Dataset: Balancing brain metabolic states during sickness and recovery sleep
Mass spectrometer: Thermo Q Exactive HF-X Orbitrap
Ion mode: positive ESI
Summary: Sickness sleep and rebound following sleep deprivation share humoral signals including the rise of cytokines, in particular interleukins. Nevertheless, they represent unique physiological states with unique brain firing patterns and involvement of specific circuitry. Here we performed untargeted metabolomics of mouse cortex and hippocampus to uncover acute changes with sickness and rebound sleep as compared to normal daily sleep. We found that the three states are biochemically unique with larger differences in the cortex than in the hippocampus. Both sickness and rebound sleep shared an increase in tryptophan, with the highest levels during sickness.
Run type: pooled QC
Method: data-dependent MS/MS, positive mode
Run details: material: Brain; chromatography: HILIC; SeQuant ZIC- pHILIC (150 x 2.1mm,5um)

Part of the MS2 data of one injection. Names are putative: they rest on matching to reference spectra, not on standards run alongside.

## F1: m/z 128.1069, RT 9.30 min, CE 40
57.0449 <1.3>
58.0653 <6.2> (C3H8N+ (loss of C4H6O))
60.0445 <21.6> (C2H6NO+ (loss of C5H8))
69.0698 <23.0> (C5H9+ (loss of C2H5NO))
82.0649 <1.1> (C5H8N+ (loss of C2H6O))
100.0756 <7.1> (C5H10NO+ (loss of C2H4))
128.1068 <100.0> (C7H14NO+ precursor)
Assignment: Ion formula C7H14NO+; adduct and structure open. (p = 1.00)

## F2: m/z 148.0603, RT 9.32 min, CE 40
56.0496 <4.0> (C3H6N+ (loss of C2H4O4))
84.0443 <100.0> (C4H6NO+ (loss of CH2O2 + H2O))
102.0549 <26.5> (C4H8NO2+ (loss of CH2O2))
130.0498 <22.0> (C5H8NO3+ (loss of H2O))
148.0598 <4.5> (C5H10NO4+ precursor)
Assignment: glutamic acid, C5H9NO4, [M+H]+, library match (level 2). SMILES NC(CCC(=O)O)C(=O)O. Compound class: Organic acids and derivatives > Carboxylic acids and derivatives.

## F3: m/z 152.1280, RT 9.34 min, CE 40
59.0493 <100.0> (C3H7O+ (loss of C3H11NO2))
73.0647 <65.2> (C4H9O+ (loss of C2H9NO2))
83.0604 <6.8>
86.0714 <7.5>
87.0789 <26.1>
89.0598 <23.7> (C4H9O2+ (loss of C2H9NO))
93.0442 <6.3>
110.0713 <61.1>
117.0912 <9.1> (C6H13O2+ (loss of H2O + NH3))
135.1012 <27.0> (C6H15O3+ (loss of NH3))
Assignment: Ion C6H18NO3+, likely [M+NH4]+ of C6H14O3; structure open. (p = 0.97).
Candidates for C6H14O3 [M+NH4]+, with the chance of each: 2-(2-Ethoxyethoxy)ethanol, CCOCCOCCO: 0.23; 3-(3-hydroxypropoxy)propan-1-ol, OCCCOCCCO: 0.04; other: 0.73

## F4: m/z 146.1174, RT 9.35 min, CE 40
87.0440 <100.0> (C4H7O2+ (loss of C3H9N))
146.1176 <17.5> (C7H16NO2+ precursor)
Assignment: Ion formula C7H16NO2+; adduct and structure open. (p = 1.00)

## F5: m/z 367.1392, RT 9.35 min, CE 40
86.0962 <20.1> (C5H12N+)
104.1068 <33.8> (C5H14NO+)
119.9753 <6.4>
124.9996 <13.5> (C2H6O4P+)
161.9857 <22.0>
184.0732 <100.0> (C5H15NO4P+)
189.9804 <23.7>
207.9909 <44.6>
323.0194 <7.8>
367.1401 <8.9> (C10H29N2O8P2+ precursor)
Assignment: Ion formula C10H29N2O8P2+; adduct and structure open. This ion alone may not settle the call. (p = 0.95)

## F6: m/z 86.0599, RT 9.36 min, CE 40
68.0494 <4.4> (C4H6N+ (loss of H2O))
69.0334 <83.8> (C4H5O+ (loss of NH3))
71.0729 <6.5>
86.0598 <100.0> (C4H8NO+ precursor)
Assignment: Ion formula C4H8NO+; adduct and structure open. (p = 1.00)

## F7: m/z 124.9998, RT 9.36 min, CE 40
84.0443 <40.6>
98.9840 <64.3> (H4O4P+ (loss of C2H2))
108.0443 <3.1>
124.9998 <100.0> (C2H6O4P+ precursor)
Assignment: Ion formula C2H6O4P+; adduct and structure open. May be an in-source fragment. (p = 1.00)

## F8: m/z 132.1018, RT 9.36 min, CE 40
87.0553 <4.5>
90.0549 <100.0> (C3H8NO2+ (loss of C3H6))
114.0913 <5.3> (C6H12NO+ (loss of H2O))
132.1015 <27.1> (C6H14NO2+ precursor)
Assignment: Ion C6H14NO2+, likely [M+H]+ of C6H13NO2; structure open. (p = 0.96).
Candidates for C6H13NO2 [M+H]+, with the chance of each: 2-(propan-2-ylamino)propanoic acid, CC(C)NC(C)C(=O)O: 0.05; Leucine, CC(C)CC(N)C(=O)O: 0.05; other: 0.90

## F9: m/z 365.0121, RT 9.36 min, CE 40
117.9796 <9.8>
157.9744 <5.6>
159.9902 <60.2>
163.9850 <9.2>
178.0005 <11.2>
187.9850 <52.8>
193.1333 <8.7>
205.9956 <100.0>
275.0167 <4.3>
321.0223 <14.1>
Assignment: Unknown.

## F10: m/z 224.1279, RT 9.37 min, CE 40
58.0652 <5.7> (C3H8N+)
60.0808 <4.8> (C3H10N+)
79.0542 <14.5> (C6H7+)
91.0542 <12.5> (C7H7+)
93.0698 <49.2> (C7H9+)
119.0492 <5.9> (C8H7O+)
121.0647 <16.7> (C8H9O+)
150.0265 <6.7>
165.0545 <34.1> (C9H9O3+ (loss of C3H9N))
224.1280 <100.0> (C12H18NO3+ precursor)
Assignment: Ion formula C12H18NO3+; adduct and structure open. (p = 1.00).
Candidates for C12H18NO3 [M]+, with the chance of each: tyrosine betaine, C[N+](C)(C)C(Cc1ccc(O)cc1)C(=O)O: 0.10; C[N+](C)(C)CC(OC(=O)O)c1ccccc1 (in silico): 0.05; other: 0.85

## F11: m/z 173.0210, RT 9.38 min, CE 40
55.0544 <6.4>
83.0490 <7.4>
98.9841 <100.0> (H4O4P+ (loss of C3H6O2))
101.0597 <7.5>
111.0440 <12.5>
129.0544 <4.1>
155.0700 <11.3>
Assignment: Ion formula C3H10O6P+; adduct and structure open. May be an in-source fragment. (p = 0.96)

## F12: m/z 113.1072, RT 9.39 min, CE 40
58.0652 <4.2> (C3H8N+ (loss of C3H5N))
67.0541 <6.8> (C5H7+ (loss of CH6N2))
70.0651 <69.5> (C4H8N+ (loss of C2H5N))
79.0539 <4.0>
81.0574 <4.2>
95.0490 <7.2>
96.0806 <100.0> (C6H10N+ (loss of NH3))
113.1071 <64.6> (C6H13N2+ precursor)
Assignment: Ion formula C6H13N2+; adduct and structure open. (p = 1.00)

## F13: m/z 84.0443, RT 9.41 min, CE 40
56.0496 <26.7> (C3H6N+ (loss of CO))
84.0443 <100.0> (C4H6NO+ precursor)
Assignment: Ion formula C4H6NO+; adduct and structure open. May be an in-source fragment. (p = 0.94)

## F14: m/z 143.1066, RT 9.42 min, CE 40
55.0546 <36.6> (C4H7+ (loss of C4H8O2))
59.0494 <44.5> (C3H7O+ (loss of C5H8O))
60.0788 <9.4>
71.0492 <15.3> (C4H7O+ (loss of C4H8O))
73.0649 <14.4> (C4H9O+ (loss of C4H6O))
83.0856 <15.9> (C6H11+ (loss of C2H4O2))
97.1011 <100.0> (C7H13+ (loss of CH2O2))
118.9678 <12.1>
125.0956 <13.9> (C8H13O+ (loss of H2O))
143.1066 <41.0> (C8H15O2+ precursor)
Assignment: Ion C8H15O2+, likely [M+H]+ of C8H14O2; structure open. (p = 0.72)

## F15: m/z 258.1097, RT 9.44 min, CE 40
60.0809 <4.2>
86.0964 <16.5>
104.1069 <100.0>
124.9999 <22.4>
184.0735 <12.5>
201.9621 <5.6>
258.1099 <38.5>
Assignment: No confident match or formula.

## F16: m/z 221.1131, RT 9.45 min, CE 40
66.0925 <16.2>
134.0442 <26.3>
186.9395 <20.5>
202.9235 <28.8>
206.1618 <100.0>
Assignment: Unassigned.

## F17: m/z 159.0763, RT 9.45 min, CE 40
58.0652 <27.0> (C3H8N+)
59.0685 <13.7>
60.0444 <16.1> (C2H6NO+ (loss of C4H5NO2))
70.0650 <100.0> (C4H8N+ (loss of C2H3NO3))
88.0391 <86.7> (C3H6NO2+ (loss of C3H5NO))
89.0424 <91.4>
100.0108 <21.6>
113.0708 <75.8> (C5H9N2O+ (loss of CH2O2))
114.0549 <18.7> (C5H8NO2+ (loss of CH3NO))
159.0764 <31.9> (C6H11N2O3+ precursor)
Assignment: Ion formula C6H11N2O3+; adduct and structure open. (p = 0.98)

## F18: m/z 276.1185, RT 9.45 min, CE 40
84.0443 <77.9> (C4H6NO+)
101.0708 <8.6> (C4H9N2O+)
102.0547 <6.1> (C4H8NO2+)
112.9995 <6.0>
130.0498 <100.0> (C5H8NO3+)
147.0763 <67.1> (C5H11N2O3+)
168.0654 <6.5> (C8H10NO3+)
234.1850 <26.2>
276.1192 <19.8> (C10H18N3O6+ precursor)
Assignment: Neutral formula C10H17N3O6 ([M+H]+); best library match gamma-Glutamylglutamine, SMILES N=C(O)CCC(N=C(O)CCC(N)C(=O)O)C(=O)O. Could also be Glu-Gln (NC(=O)CCC(NC(=O)C(N)CCC(=O)O)C(=O)O).

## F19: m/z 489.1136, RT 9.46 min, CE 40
86.0964 <10.8> (C5H12N+)
125.0000 <5.3> (C2H6O4P+)
184.0732 <100.0> (C5H15NO4P+ phosphocholine head group)
264.0392 <39.4>
360.0601 <19.2>
378.0707 <13.6>
489.1137 <8.9> (C14H27N4O11P2+ precursor)
Assignment: Level 2: Citicoline | C14H26N4O11P2 | [M+H]+ | C[N+](C)(C)CCOP(=O)([O-])OP(=O)(O)OCC1OC(n2ccc(N)nc2=O)C(O)C1O

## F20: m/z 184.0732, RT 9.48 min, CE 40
60.0809 <8.5> (C3H10N+)
71.0727 <4.2>
86.0963 <51.4> (C5H12N+ (loss of H3PO4))
98.9841 <8.9> (H4O4P+ (loss of C5H11N))
104.1069 <2.3> (C5H14NO+ (loss of HPO3))
124.9997 <46.4> (C2H6O4P+ (loss of C3H9N))
184.0732 <100.0> (C5H15NO4P+ precursor)
Assignment: Ion formula C5H15NO4P+; adduct and structure open. (p = 1.00)

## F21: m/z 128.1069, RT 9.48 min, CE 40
58.0652 <6.4> (C3H8N+ (loss of C4H6O))
60.0445 <23.2> (C2H6NO+ (loss of C5H8))
69.0699 <21.8> (C5H9+ (loss of C2H5NO))
82.0650 <1.7> (C5H8N+ (loss of C2H6O))
83.0853 <0.9> (C6H11+ (loss of CH3NO))
100.0754 <5.3> (C5H10NO+ (loss of C2H4))
128.1069 <100.0> (C7H14NO+ precursor)
Assignment: Ion formula C7H14NO+; adduct and structure open. (p = 1.00)

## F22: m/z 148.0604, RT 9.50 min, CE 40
56.0497 <4.5> (C3H6N+ (loss of C2H4O4))
84.0443 <100.0> (C4H6NO+ (loss of CH2O2 + H2O))
85.0478 <5.5>
102.0549 <32.2> (C4H8NO2+ (loss of CH2O2))
130.0499 <25.9> (C5H8NO3+ (loss of H2O))
131.0531 <6.9>
148.0604 <7.8> (C5H10NO4+ precursor)
Assignment: [M+H]+ of glutamic acid (C5H9NO4); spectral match. C(=O)(O)CCC(N)C(=O)O. Compound class: Organic acids and derivatives > Carboxylic acids and derivatives.

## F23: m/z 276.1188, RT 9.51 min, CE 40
84.0444 <100.0> (C4H6NO+)
85.0476 <59.4>
101.0708 <9.3> (C4H9N2O+)
130.0499 <90.1> (C5H8NO3+)
131.0535 <73.5>
147.0763 <65.0> (C5H11N2O3+)
148.0803 <54.8>
202.9579 <13.9>
235.1883 <11.1>
258.9854 <13.4>
Assignment: Ion formula C10H18N3O6+; adduct and structure open. (p = 1.00)

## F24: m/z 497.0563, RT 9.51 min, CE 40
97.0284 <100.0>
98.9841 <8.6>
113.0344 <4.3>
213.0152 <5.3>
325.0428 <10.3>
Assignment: No confident match or formula.

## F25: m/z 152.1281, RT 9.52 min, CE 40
59.0493 <100.0> (C3H7O+ (loss of C3H11NO2))
73.0646 <71.1> (C4H9O+ (loss of C2H9NO2))
89.0597 <23.7> (C4H9O2+ (loss of C2H9NO))
94.9691 <5.2>
100.8497 <4.8>
110.0715 <6.4>
117.0910 <13.3> (C6H13O2+ (loss of H2O + NH3))
124.0868 <5.2>
135.1016 <25.4> (C6H15O3+ (loss of NH3))
Assignment: Ion C6H18NO3+, likely [M+NH4]+ of C6H14O3; structure open. (p = 0.96)

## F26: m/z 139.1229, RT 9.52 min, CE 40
70.0651 <2.7> (C4H8N+ (loss of C4H7N))
77.0271 <3.6>
81.0699 <1.3> (C6H9+ (loss of C2H6N2))
92.0463 <2.8>
97.0649 <1.0>
97.0760 <2.4> (C5H9N2+ (loss of C3H6))
98.0962 <7.0> (C6H12N+ (loss of C2H3N))
111.0916 <8.4> (C6H11N2+ (loss of C2H4))
121.0392 <3.6>
139.1229 <100.0> (C8H15N2+ precursor)
Assignment: Ion formula C8H15N2+; adduct and structure open. (p = 1.00)

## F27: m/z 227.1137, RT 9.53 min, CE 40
95.0601 <6.4> (C5H7N2+)
97.0283 <8.8>
110.0712 <100.0> (C5H8N3+ histidine immonium)
122.0711 <13.7> (C6H8N3+)
156.0768 <42.1> (C6H10N3O2+ from *NC(Cc1cnc[nH]1)C(=O)O)
164.0816 <11.5> (C8H10N3O+ (loss of CH5NO2))
180.0767 <6.1> (C8H10N3O2+ (loss of CH5NO))
181.1083 <9.9> (C8H13N4O+ (loss of CH2O2))
210.0872 <29.5> (C9H12N3O3+ (loss of NH3))
227.1132 <21.3> (C9H15N4O3+ precursor)
Assignment: Level 2: Carnosine | C9H14N4O3 | [M+H]+ | NCCC(=O)NC(Cc1cnc[nH]1)C(=O)O

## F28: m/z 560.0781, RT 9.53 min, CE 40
97.0283 <9.0> (C5H5O2+)
136.0617 <100.0> (C5H6N5+)
226.8955 <4.6>
348.0697 <20.1>
428.0382 <4.9>
Assignment: [M+H]+ of C15H23N5O14P2: Adenosine 5'-diphosphoribose, Nc1ncnc2c1ncn2C1OC(COP(=O)(O)OP(=O)(O)OCC(O)C(O)C(O)C=O)C(O)C1O, or an isomer much like it. (p = 1.00).
Candidates for C15H23N5O14P2 [M+H]+, with the chance of each: Adenosine 5'-diphosphoribose, Nc1ncnc2c1ncn2C1OC(COP(=O)(O)OP(=O)(O)OCC2OC(O)C(O)C2O)C(O)C1O: 0.13; other: 0.87

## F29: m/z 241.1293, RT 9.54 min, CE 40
86.0599 <12.4> (C4H8NO+ from *C(=O)CCCN)
95.0602 <15.5> (C5H7N2+)
110.0712 <97.6> (C5H8N3+ histidine immonium)
125.1073 <17.3> (C7H13N2+)
156.0767 <100.0> (C6H10N3O2+ from *NC(Cc1cnc[nH]1)C(=O)O)
171.1126 <21.2> (C8H15N2O2+ (loss of C2H2N2O))
195.0762 <4.1> (C9H11N2O3+ (loss of CH6N2))
Assignment: Best structure, with high confidence: Homocarnosine, NCCCC(=O)NC(Cc1cnc[nH]1)C(=O)O (C10H16N4O3, [M+H]+). (p = 0.95).
Candidates for C10H16N4O3 [M+H]+, with the chance of each: Homocarnosine, NCCCC(=O)NC(Cc1cnc[nH]1)C(=O)O: 0.95; other: 0.05

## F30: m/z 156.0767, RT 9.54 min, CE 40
83.0603 <6.6> (C4H7N2+ from *Cc1cnc[nH]1)
95.0604 <6.6> (C5H7N2+ (loss of CH3NO2))
110.0712 <100.0> (C5H8N3+ histidine immonium)
156.0766 <20.0> (C6H10N3O2+ precursor)
Assignment: Putatively histidine (C6H9N3O2, [M+H]+): NC(Cc1cnc[nH]1)C(=O)O. Belongs to Organic acids and derivatives > Carboxylic acids and derivatives. May be an in-source fragment of F27.

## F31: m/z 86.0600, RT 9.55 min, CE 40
68.0494 <1.7> (C4H6N+ (loss of H2O))
69.0335 <31.7> (C4H5O+ (loss of NH3))
71.0729 <4.3>
86.0599 <100.0> (C4H8NO+ precursor)
Assignment: Ion formula C4H8NO+; adduct and structure open. (p = 1.00)

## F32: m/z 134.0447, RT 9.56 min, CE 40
70.0287 <5.7> (C3H4NO+ (loss of CH2O2 + H2O))
74.0236 <100.0> (C2H4NO2+ (loss of C2H4O2))
83.0028 <4.8>
88.0393 <65.9> (C3H6NO2+ (loss of CH2O2))
116.0339 <10.2> (C4H6NO3+ (loss of H2O))
134.0444 <5.1> (C4H8NO4+ precursor)
Assignment: Ion formula C4H8NO4+; adduct and structure open. Likely class: Carboxylic acids and derivatives. (p = 1.00)

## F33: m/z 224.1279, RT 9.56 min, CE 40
58.0653 <6.6> (C3H8N+)
79.0542 <11.6> (C6H7+)
91.0540 <9.9> (C7H7+)
93.0698 <43.0> (C7H9+)
95.0600 <7.1>
110.0713 <9.6>
121.0648 <18.0> (C8H9O+)
150.0266 <6.1>
165.0546 <33.7> (C9H9O3+ (loss of C3H9N))
224.1277 <100.0> (C12H18NO3+ precursor)
Assignment: Ion formula C12H18NO3+; adduct and structure open. (p = 1.00).
Candidates for C12H18NO3 [M]+, with the chance of each: tyrosine betaine, C[N+](C)(C)C(Cc1ccc(O)cc1)C(=O)O: 0.10; C[N+](C)(C)CC(OC(=O)O)c1ccccc1 (in silico): 0.05; other: 0.85

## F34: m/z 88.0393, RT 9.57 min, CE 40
60.0445 <100.0> (C2H6NO+ (loss of CO))
68.9735 <10.1>
70.0286 <55.8> (C3H4NO+ (loss of H2O))
70.0651 <76.6>
88.0391 <93.6> (C3H6NO2+ precursor)
Assignment: Ion C3H6NO2+, likely [M+H]+ of C3H5NO2; structure open. (p = 0.97).
Candidates for C3H5NO2 [M+H]+, with the chance of each: Dehydroalanine, C=C(N)C(=O)O: 0.15; 2-Oxazolidinone, O=C1NCCO1: 0.15; aziridine-2-carboxylic acid, O=C(O)C1CN1: 0.03; other: 0.67

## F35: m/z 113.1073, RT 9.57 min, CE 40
70.0286 <4.4>
70.0651 <100.0> (C4H8N+ (loss of C2H5N))
86.0599 <5.7>
96.0807 <62.1> (C6H10N+ (loss of NH3))
113.1072 <40.1> (C6H13N2+ precursor)
Assignment: Ion formula C6H13N2+; adduct and structure open. (p = 1.00)

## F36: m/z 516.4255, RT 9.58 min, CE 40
57.0700 <62.5> (C4H9+)
85.1007 <15.5> (C6H13+)
109.1011 <14.4> (C8H13+)
127.1114 <19.4> (C8H15O+)
155.1434 <13.8> (C10H19O+)
189.0923 <12.2>
327.2525 <56.2> (C19H35O4+)
355.2840 <100.0> (C21H39O4+)
380.4130 <13.3>
452.8539 <14.5>
Assignment: Ion formula C29H58NO6+; adduct and structure open. Likely class: Glycerolipids. (p = 1.00)

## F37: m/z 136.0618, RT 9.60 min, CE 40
57.9295 <0.8>
82.9258 <0.8>
91.0540 <1.2>
94.0400 <1.5> (C4H4N3+ (loss of CH2N2))
109.0104 <2.1>
115.1134 <0.7>
119.0351 <4.9> (C5H3N4+ (loss of NH3))
136.0617 <100.0> (C5H6N5+ precursor)
Assignment: Ion formula C5H6N5+; adduct and structure open. Likely class: Imidazopyrimidines. (p = 1.00)

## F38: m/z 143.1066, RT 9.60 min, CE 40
55.0543 <27.8> (C4H7+ (loss of C4H8O2))
59.0492 <57.3> (C3H7O+ (loss of C5H8O))
69.0697 <23.1> (C5H9+ (loss of C3H6O2))
71.0491 <18.0> (C4H7O+ (loss of C4H8O))
83.0852 <24.0> (C6H11+ (loss of C2H4O2))
97.1013 <100.0> (C7H13+ (loss of CH2O2))
99.0931 <12.7>
107.0849 <14.9> (C8H11+ (loss of 2 H2O))
125.0962 <20.5> (C8H13O+ (loss of H2O))
143.1063 <60.0> (C8H15O2+ precursor)
Assignment: Ion C8H15O2+, likely [M+H]+ of C8H14O2; structure open. (p = 0.73)
